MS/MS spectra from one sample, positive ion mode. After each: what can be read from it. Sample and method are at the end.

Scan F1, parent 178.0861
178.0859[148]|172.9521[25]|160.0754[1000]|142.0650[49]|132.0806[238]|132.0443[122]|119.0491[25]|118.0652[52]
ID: C10H12NO2+; most likely C10H11NO2 as [M+H]+. No structure assigned. RT 72 s.
Candidates for C10H11NO2 [M+H]+, with the chance of each: 3-(2-hydroxyethyl)-1,3-dihydroindol-2-one, O=C1Nc2ccccc2C1CCO (9%); 3-hydroxy-1,3,4,5-tetrahydro-1-benzazepin-2-one, O=C1Nc2ccccc2CCC1O (8%); 3a-Hydroxyfuroindoline, OC12CCOC1Nc1ccccc12 (4%); CC1c2ccccc2NC(=O)C1O (in silico) (3%); none of these (76%)
Assigned peaks: 178.0859 precursor; 160.0754 C10H10NO+; 142.0650 C10H8N+; 132.0806 C9H10N+; 132.0443 C8H6NO+; 118.0652 C8H8N+

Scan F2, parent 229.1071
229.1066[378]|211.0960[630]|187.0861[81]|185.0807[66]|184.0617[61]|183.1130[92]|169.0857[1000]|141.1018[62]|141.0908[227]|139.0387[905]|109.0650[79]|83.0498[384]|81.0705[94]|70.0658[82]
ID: C11H17O5+; most likely C11H16O5 as [M+H]+. No structure assigned. Class: Pyrans. RT 73 s.
Assigned peaks: 229.1066 precursor; 211.0960 C11H15O4+; 185.0807 C9H13O4+; 169.0857 C9H13O3+; 141.0908 C8H13O2+; 139.0387 C7H7O3+; 109.0650 C7H9O+; 83.0498 C5H7O+; 81.0705 C6H9+

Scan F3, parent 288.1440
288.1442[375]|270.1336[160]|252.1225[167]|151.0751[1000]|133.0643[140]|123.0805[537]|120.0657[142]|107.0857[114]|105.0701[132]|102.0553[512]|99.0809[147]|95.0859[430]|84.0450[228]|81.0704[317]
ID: C13H22NO6+; most likely C13H21NO6 as [M+H]+. No structure assigned. Class: Carboxylic acids and derivatives. RT 74 s.
Assigned peaks: 288.1442 precursor; 270.1336 C13H20NO5+; 252.1225 C13H18NO4+; 151.0751 C9H11O2+; 133.0643 C9H9O+; 123.0805 C8H11O+; 120.0657 C4H10NO3+; 107.0857 C8H11+; 105.0701 C8H9+; 102.0553 C4H8NO2+; 99.0809 C6H11O+; 95.0859 C7H11+; 84.0450 C4H6NO+; 81.0704 C6H9+

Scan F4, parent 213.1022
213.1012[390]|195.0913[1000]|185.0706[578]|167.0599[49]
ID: C13H13N2O+; most likely C13H12N2O as [M+H]+. No structure assigned. RT 78 s.
Candidates for C13H12N2O [M+H]+, with the chance of each: Cordysinin C, CC(O)c1nccc2c1[nH]c1ccccc12 (14%); 2-(9H-beta-Carbolin-1-yl)ethanol, OCCc1nccc2c1[nH]c1ccccc12 (6%); 1-(1H-perimidin-2-yl)ethanol, CC(O)C1=Nc2cccc3cccc(c23)N1 (4%); 1-(9H-pyrido[3,4-b]indol-3-yl)ethanol, CC(O)c1cc2c(cn1)[nH]c1ccccc12 (3%); none of these (73%)
Assigned peaks: 213.1012 precursor; 195.0913 C13H11N2+; 185.0706 C11H9N2O+; 167.0599 C11H7N2+

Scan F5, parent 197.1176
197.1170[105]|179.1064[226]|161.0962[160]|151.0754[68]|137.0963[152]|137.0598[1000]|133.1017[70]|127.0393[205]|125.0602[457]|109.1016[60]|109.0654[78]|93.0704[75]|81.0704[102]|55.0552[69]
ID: The ion is C11H17O3+. RT 79 s.
Assigned peaks: 197.1170 precursor; 179.1064 C11H15O2+; 161.0962 C11H13O+; 151.0754 C9H11O2+; 137.0963 C9H13O+; 137.0598 C8H9O2+; 133.1017 C10H13+; 127.0393 C6H7O3+; 125.0602 C7H9O2+; 109.1016 C8H13+; 109.0654 C7H9O+; 93.0704 C7H9+; 81.0704 C6H9+; 55.0552 C4H7+

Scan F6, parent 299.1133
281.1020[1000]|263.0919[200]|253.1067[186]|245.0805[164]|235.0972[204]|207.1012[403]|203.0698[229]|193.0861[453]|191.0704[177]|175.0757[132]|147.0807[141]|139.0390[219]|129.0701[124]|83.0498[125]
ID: C14H19O7+; most likely C14H18O7 as [M+H]+. No structure assigned. RT 84 s.
Assigned peaks: 281.1020 C14H17O6+; 263.0919 C14H15O5+; 253.1067 C13H17O5+; 245.0805 C14H13O4+; 235.0972 C13H15O4+; 207.1012 C12H15O3+; 203.0698 C12H11O3+; 193.0861 C11H13O3+; 191.0704 C11H11O3+; 175.0757 C11H11O2+; 147.0807 C10H11O+; 139.0390 C7H7O3+; 129.0701 C10H9+; 83.0498 C5H7O+

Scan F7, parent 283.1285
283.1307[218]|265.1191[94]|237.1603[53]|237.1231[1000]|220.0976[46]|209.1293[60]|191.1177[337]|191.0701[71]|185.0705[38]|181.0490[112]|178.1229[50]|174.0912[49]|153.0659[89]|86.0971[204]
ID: C13H19N2O5+; most likely C13H18N2O5 as [M+H]+. No structure assigned. RT 85 s.
Assigned peaks: 283.1307 precursor; 265.1191 C13H17N2O4+; 237.1231 C12H17N2O3+; 220.0976 C12H14NO3+; 209.1293 C11H17N2O2+; 191.1177 C11H15N2O+; 191.0701 C11H11O3+; 181.0490 C9H9O4+; 178.1229 C11H16NO+; 174.0912 C11H12NO+; 153.0659 C7H9N2O2+; 86.0971 C5H12N+

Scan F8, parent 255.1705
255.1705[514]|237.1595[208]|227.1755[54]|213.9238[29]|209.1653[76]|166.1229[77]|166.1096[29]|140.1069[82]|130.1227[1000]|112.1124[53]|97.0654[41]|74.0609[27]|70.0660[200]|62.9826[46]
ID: C13H23N2O3+; most likely C13H22N2O3 as [M+H]+. No structure assigned. RT 87 s.
Assigned peaks: 255.1705 precursor; 237.1595 C13H21N2O2+; 227.1755 C12H23N2O2+; 209.1653 C12H21N2O+; 166.1229 C10H16NO+; 140.1069 C8H14NO+; 130.1227 C7H16NO+; 112.1124 C7H14N+; 97.0654 C6H9O+; 70.0660 C4H8N+

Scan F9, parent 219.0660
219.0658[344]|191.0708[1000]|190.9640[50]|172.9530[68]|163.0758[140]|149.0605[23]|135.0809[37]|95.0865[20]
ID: The ion is C12H11O4+. RT 88 s.
Assigned peaks: 219.0658 precursor; 191.0708 C11H11O3+; 163.0758 C10H11O2+

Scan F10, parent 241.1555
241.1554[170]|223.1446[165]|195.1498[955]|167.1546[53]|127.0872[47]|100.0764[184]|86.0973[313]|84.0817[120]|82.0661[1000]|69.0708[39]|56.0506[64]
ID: The ion is C12H21N2O3+. RT 89 s.
Assigned peaks: 241.1554 precursor; 223.1446 C12H19N2O2+; 195.1498 C11H19N2O+; 167.1546 C10H19N2+; 127.0872 C6H11N2O+; 100.0764 C5H10NO+; 86.0973 C5H12N+; 84.0817 C5H10N+; 82.0661 C5H8N+; 56.0506 C3H6N+

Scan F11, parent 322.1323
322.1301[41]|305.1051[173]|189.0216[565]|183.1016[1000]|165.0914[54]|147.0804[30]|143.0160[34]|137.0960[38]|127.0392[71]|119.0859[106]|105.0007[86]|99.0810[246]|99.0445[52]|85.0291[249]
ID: C13H24NO6S+; most likely C13H20O6S as [M+NH4]+. No structure assigned. RT 90 s.
Candidates for C13H20O6S [M+NH4]+, with the chance of each: CC1CCC(=O)CC(SCC(O)C(=O)O)CCC(=O)O1 (25%); none of these (75%)
Assigned peaks: 322.1301 precursor; 305.1051 C13H21O6S+; 189.0216 C7H9O4S+; 183.1016 C10H15O3+; 165.0914 C10H13O2+; 127.0392 C6H7O3+; 119.0859 C9H11+; 105.0007 C3H5O2S+; 99.0810 C6H11O+; 99.0445 C5H7O2+; 85.0291 C4H5O2+

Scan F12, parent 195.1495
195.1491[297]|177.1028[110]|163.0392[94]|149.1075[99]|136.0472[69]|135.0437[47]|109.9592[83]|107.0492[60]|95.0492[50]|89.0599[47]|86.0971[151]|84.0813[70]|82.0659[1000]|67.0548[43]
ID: The ion is C11H19N2O+. RT 90 s.
Assigned peaks: 195.1491 precursor; 149.1075 C9H13N2+; 107.0492 C7H7O+; 95.0492 C6H7O+; 86.0971 C5H12N+; 84.0813 C5H10N+; 82.0659 C5H8N+; 67.0548 C5H7+

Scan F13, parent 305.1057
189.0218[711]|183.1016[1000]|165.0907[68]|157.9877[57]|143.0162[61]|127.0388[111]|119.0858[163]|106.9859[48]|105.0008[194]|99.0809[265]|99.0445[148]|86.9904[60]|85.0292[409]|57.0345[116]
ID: The ion is C13H21O6S+. May be an in-source fragment of F11. RT 90 s.
Assigned peaks: 189.0218 C7H9O4S+; 183.1016 C10H15O3+; 165.0907 C10H13O2+; 143.0162 C6H7O2S+; 127.0388 C6H7O3+; 119.0858 C9H11+; 105.0008 C3H5O2S+; 99.0809 C6H11O+; 99.0445 C5H7O2+; 86.9904 C3H3OS+; 85.0292 C4H5O2+; 57.0345 C3H5O+

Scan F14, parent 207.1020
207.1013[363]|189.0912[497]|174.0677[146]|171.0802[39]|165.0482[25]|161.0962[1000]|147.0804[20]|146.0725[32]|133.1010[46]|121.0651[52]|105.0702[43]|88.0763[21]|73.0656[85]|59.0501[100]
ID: C12H15O3+; most likely C12H14O3 as [M+H]+. No structure assigned. RT 91 s.
Candidates for C12H14O3 [M+H]+, with the chance of each: Cc1cc(C)c2c(c1O)C(=O)OC(C)C2 (14%); 8-methoxy-3,5-dimethyl-3,4-dihydroisochromen-1-one, COc1ccc(C)c2c1C(=O)OC(C)C2 (4%); none of these (82%)
Assigned peaks: 207.1013 precursor; 189.0912 C12H13O2+; 174.0677 C11H10O2+•; 161.0962 C11H13O+; 133.1010 C10H13+; 121.0651 C8H9O+; 105.0702 C8H9+; 73.0656 C4H9O+; 59.0501 C3H7O+

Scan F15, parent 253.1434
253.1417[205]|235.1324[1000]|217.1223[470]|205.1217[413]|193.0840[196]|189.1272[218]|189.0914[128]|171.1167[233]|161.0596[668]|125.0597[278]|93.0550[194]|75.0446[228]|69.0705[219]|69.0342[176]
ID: C14H21O4+; most likely C14H20O4 as [M+H]+. No structure assigned. RT 92 s.
Assigned peaks: 253.1417 precursor; 235.1324 C14H19O3+; 217.1223 C14H17O2+; 205.1217 C13H17O2+; 189.1272 C13H17O+; 189.0914 C12H13O2+; 171.1167 C13H15+; 125.0597 C7H9O2+; 93.0550 C3H9O3+; 75.0446 C3H7O2+; 69.0705 C5H9+; 69.0342 C4H5O+

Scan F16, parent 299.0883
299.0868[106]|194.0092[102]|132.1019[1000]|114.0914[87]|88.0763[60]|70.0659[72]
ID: C13H19N2O2S2+; most likely C13H18N2O2S2 as [M+H]+. No structure assigned. Class: Benzothiazoles. RT 93 s.
Candidates for C13H18N2O2S2 [M+H]+, with the chance of each: OCCN(CCO)CCSc1nc2ccccc2s1 (in silico) (21%); none of these (79%)
Assigned peaks: 299.0868 precursor; 194.0092 C9H8NS2+; 132.1019 C6H14NO2+; 114.0914 C6H12NO+; 88.0763 C4H10NO+; 70.0659 C4H8N+

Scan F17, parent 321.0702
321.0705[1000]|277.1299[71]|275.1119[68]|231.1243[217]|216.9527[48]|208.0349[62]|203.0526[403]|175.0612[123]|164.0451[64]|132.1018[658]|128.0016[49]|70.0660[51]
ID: C13H18N2NaO2S2+; most likely C13H18N2O2S2 as [M+Na]+. No structure assigned. Class: Benzothiazoles. This ion alone may not settle the call. RT 93 s.
Assigned peaks: 321.0705 precursor; 231.1243 C12H18NNaO2+•; 175.0612 C8H15S2+; 132.1018 C6H14NO2+; 70.0660 C4H8N+

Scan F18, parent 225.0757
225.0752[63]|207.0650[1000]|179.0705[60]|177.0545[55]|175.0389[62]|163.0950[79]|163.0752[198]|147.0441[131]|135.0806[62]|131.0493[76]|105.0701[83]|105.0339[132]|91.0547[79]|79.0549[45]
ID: C11H13O5+; most likely C11H12O5 as [M+H]+. No structure assigned. RT 93 s.
Candidates for C11H12O5 [M+H]+, with the chance of each: Multiforisin A, CC=Cc1oc(=O)c(CO)c(OC)c1C=O (27%); Erinaceolactone F, COc1cc2c(c(O)c1CCO)COC2=O (13%); none of these (60%)
Assigned peaks: 225.0752 precursor; 207.0650 C11H11O4+; 179.0705 C10H11O3+; 177.0545 C10H9O3+; 175.0389 C10H7O3+; 163.0752 C10H11O2+; 147.0441 C9H7O2+; 135.0806 C9H11O+; 131.0493 C9H7O+; 105.0701 C8H9+; 105.0339 C7H5O+; 91.0547 C7H7+; 79.0549 C6H7+

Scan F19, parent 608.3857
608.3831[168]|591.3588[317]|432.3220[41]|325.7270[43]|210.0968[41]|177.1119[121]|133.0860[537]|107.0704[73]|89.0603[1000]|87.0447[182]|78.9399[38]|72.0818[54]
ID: HO-PEG13-OH, OCCOCCOCCOCCOCCOCCOCCOCCOCCOCCOCCOCCOCCO; C26H54O14, [M+NH4]+. No standard was run. Class: Organooxygen compounds. RT 94 s.
Candidates for C26H54O14 [M+NH4]+, with the chance of each: HO-PEG13-OH, OCCOCCOCCOCCOCCOCCOCCOCCOCCOCCOCCOCCOCCO (94%); none of these (6%)
Assigned peaks: 608.3831 precursor; 591.3588 C26H55O14+; 210.0968 C7H16NO6+; 177.1119 C8H17O4+ (piece *CCOCCOCCOCCO); 133.0860 C6H13O3+ (piece *CCOCCOCCO); 107.0704 C4H11O3+ (piece *OCCOCCO); 89.0603 C4H9O2+ (piece *CCOCCO); 87.0447 C4H7O2+

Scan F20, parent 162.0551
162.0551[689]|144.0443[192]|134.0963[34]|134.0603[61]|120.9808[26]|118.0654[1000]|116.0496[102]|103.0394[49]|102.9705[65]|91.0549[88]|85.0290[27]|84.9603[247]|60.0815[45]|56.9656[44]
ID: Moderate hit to Indole-3-carboxylic acid, O=C(O)c1c[nH]c2ccccc12; C9H7NO2 as [M+H]+. The formula is firmer than the structure. RT 94 s.
Assigned peaks: 162.0551 precursor; 144.0443 C9H6NO+; 134.0603 C8H8NO+; 118.0654 C8H8N+; 116.0496 C8H6N+; 91.0549 C7H7+

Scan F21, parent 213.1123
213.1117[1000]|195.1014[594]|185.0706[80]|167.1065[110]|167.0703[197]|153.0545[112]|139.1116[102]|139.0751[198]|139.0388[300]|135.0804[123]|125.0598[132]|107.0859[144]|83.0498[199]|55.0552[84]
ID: Best formula C11H16O4 as [M+H]+; not identified further. RT 95 s.
Assigned peaks: 213.1117 precursor; 195.1014 C11H15O3+; 167.1065 C10H15O2+; 167.0703 C9H11O3+; 153.0545 C8H9O3+; 139.1116 C9H15O+; 139.0751 C8H11O2+; 139.0388 C7H7O3+; 135.0804 C9H11O+; 125.0598 C7H9O2+; 107.0859 C8H11+; 83.0498 C5H7O+; 55.0552 C4H7+

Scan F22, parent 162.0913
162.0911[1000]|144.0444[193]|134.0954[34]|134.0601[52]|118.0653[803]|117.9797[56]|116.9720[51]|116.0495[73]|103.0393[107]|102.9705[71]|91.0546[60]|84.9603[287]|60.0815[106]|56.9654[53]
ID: The ion is C10H12NO+. RT 95 s.
Assigned peaks: 162.0911 precursor; 134.0601 C8H8NO+; 118.0653 C8H8N+; 116.0495 C8H6N+; 91.0546 C7H7+

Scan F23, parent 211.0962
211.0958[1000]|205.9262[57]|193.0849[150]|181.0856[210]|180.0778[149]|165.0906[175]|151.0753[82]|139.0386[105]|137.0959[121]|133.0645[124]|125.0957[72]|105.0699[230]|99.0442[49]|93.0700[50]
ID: Formula only (level 4): ion C11H15O4+; adduct uncertain. RT 98 s.
Assigned peaks: 211.0958 precursor; 181.0856 C10H13O3+; 180.0778 C10H12O3+•; 165.0906 C10H13O2+; 151.0753 C9H11O2+; 139.0386 C7H7O3+; 137.0959 C9H13O+; 133.0645 C9H9O+; 125.0957 C8H13O+; 105.0699 C8H9+; 99.0442 C5H7O2+; 93.0700 C7H9+

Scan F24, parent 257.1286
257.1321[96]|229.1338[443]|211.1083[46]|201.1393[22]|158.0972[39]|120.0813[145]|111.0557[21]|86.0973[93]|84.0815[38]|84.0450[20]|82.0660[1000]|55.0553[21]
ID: The ion is C15H17N2O2+. RT 98 s.
Assigned peaks: 257.1321 precursor; 229.1338 C14H17N2O+; 120.0813 C8H10N+; 86.0973 C5H12N+; 82.0660 C5H8N+

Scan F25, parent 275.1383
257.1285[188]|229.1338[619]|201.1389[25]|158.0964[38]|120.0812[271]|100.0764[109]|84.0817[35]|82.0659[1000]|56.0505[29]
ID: C15H19N2O3+; most likely C15H18N2O3 as [M+H]+. No structure assigned. RT 98 s.
Assigned peaks: 257.1285 C15H17N2O2+; 229.1338 C14H17N2O+; 120.0812 C8H10N+; 100.0764 C5H10NO+; 82.0659 C5H8N+

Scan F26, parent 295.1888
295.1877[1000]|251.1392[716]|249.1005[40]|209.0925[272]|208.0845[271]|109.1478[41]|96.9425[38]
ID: No annotation. RT 98 s.

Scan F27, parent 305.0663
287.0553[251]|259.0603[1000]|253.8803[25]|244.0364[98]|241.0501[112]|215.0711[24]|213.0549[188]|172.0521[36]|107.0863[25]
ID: C15H13O7+; most likely C15H12O7 as [M+H]+. No structure assigned. RT 99 s.
Assigned peaks: 287.0553 C15H11O6+; 259.0603 C14H11O5+; 241.0501 C14H9O4+; 213.0549 C13H9O3+

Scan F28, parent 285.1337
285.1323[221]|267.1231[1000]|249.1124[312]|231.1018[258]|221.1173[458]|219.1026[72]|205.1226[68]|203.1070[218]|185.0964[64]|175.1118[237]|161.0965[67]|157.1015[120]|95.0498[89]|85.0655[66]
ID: C14H21O6+; most likely C14H20O6 as [M+H]+. No structure assigned. RT 101 s.
Assigned peaks: 285.1323 precursor; 267.1231 C14H19O5+; 249.1124 C14H17O4+; 231.1018 C14H15O3+; 221.1173 C13H17O3+; 219.1026 C13H15O3+; 205.1226 C13H17O2+; 203.1070 C13H15O2+; 185.0964 C13H13O+; 175.1118 C12H15O+; 161.0965 C11H13O+; 157.1015 C12H13+; 95.0498 C6H7O+; 85.0655 C5H9O+

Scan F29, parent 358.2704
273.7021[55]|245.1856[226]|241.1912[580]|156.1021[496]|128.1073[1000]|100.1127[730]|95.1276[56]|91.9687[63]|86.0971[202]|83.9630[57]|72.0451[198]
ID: C18H36N3O4+; most likely C18H35N3O4 as [M+H]+. No structure assigned. Class: Carboxylic acids and derivatives. RT 101 s.
Assigned peaks: 245.1856 C12H25N2O3+; 241.1912 C13H25N2O2+; 156.1021 C8H14NO2+; 128.1073 C7H14NO+; 100.1127 C6H14N+; 86.0971 C5H12N+; 72.0451 C3H6NO+

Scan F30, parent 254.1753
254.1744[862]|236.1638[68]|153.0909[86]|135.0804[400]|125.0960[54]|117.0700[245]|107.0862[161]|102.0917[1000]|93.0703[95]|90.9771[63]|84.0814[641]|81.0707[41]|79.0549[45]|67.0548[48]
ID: C14H24NO3+; most likely C14H23NO3 as [M+H]+. No structure assigned. RT 103 s.
Assigned peaks: 254.1744 precursor; 236.1638 C14H22NO2+; 153.0909 C9H13O2+; 135.0804 C9H11O+; 125.0960 C8H13O+; 117.0700 C9H9+; 107.0862 C8H11+; 102.0917 C5H12NO+; 93.0703 C7H9+; 84.0814 C5H10N+; 81.0707 C6H9+; 79.0549 C6H7+; 67.0548 C5H7+

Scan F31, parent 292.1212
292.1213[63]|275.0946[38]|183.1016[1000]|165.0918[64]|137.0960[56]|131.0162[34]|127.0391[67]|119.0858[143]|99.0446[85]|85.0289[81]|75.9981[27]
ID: C12H22NO5S+; most likely C12H18O5S as [M+NH4]+. No structure assigned. RT 105 s.
Candidates for C12H18O5S [M+NH4]+, with the chance of each: CC1CCC(=O)CC(SCC(=O)O)CCC(=O)O1 (in silico) (17%); none of these (83%)
Assigned peaks: 292.1213 precursor; 183.1016 C10H15O3+; 165.0918 C10H13O2+; 137.0960 C9H13O+; 127.0391 C6H7O3+; 119.0858 C9H11+; 99.0446 C5H7O2+; 85.0289 C4H5O2+

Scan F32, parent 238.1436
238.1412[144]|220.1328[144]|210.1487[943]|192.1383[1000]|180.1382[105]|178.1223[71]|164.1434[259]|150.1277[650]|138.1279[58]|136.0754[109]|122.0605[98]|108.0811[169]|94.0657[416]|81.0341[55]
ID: C13H20NO3+; most likely C13H19NO3 as [M+H]+. No structure assigned. RT 110 s.
Assigned peaks: 220.1328 C13H18NO2+; 210.1487 C12H20NO2+; 192.1383 C12H18NO+; 180.1382 C11H18NO+; 178.1223 C11H16NO+; 164.1434 C11H18N+; 150.1277 C10H16N+; 138.1279 C9H16N+; 136.0754 C8H10NO+; 122.0605 C7H8NO+; 108.0811 C7H10N+; 94.0657 C6H8N+; 81.0341 C5H5O+

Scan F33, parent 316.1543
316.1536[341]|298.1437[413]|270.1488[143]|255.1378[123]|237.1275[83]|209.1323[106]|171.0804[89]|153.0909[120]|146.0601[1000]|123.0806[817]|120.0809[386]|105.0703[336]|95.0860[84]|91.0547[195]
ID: The ion is C18H22NO4+. RT 110 s.
Assigned peaks: 316.1536 precursor; 298.1437 C18H20NO3+; 270.1488 C17H20NO2+; 255.1378 C17H19O2+; 237.1275 C17H17O+; 209.1323 C16H17+; 171.0804 C12H11O+; 153.0909 C9H13O2+; 146.0601 C9H8NO+; 123.0806 C8H11O+; 120.0809 C8H10N+; 105.0703 C8H9+; 95.0860 C7H11+; 91.0547 C7H7+

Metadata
Organism or sample type: Solanum tuberosum
Acquired on: Orbitrap
Study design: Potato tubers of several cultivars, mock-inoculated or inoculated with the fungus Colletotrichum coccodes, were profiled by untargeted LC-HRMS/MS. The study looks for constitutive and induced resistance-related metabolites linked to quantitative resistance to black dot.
Material: tuber skin (periderm)
Extract: methanol with 1% acetic acid
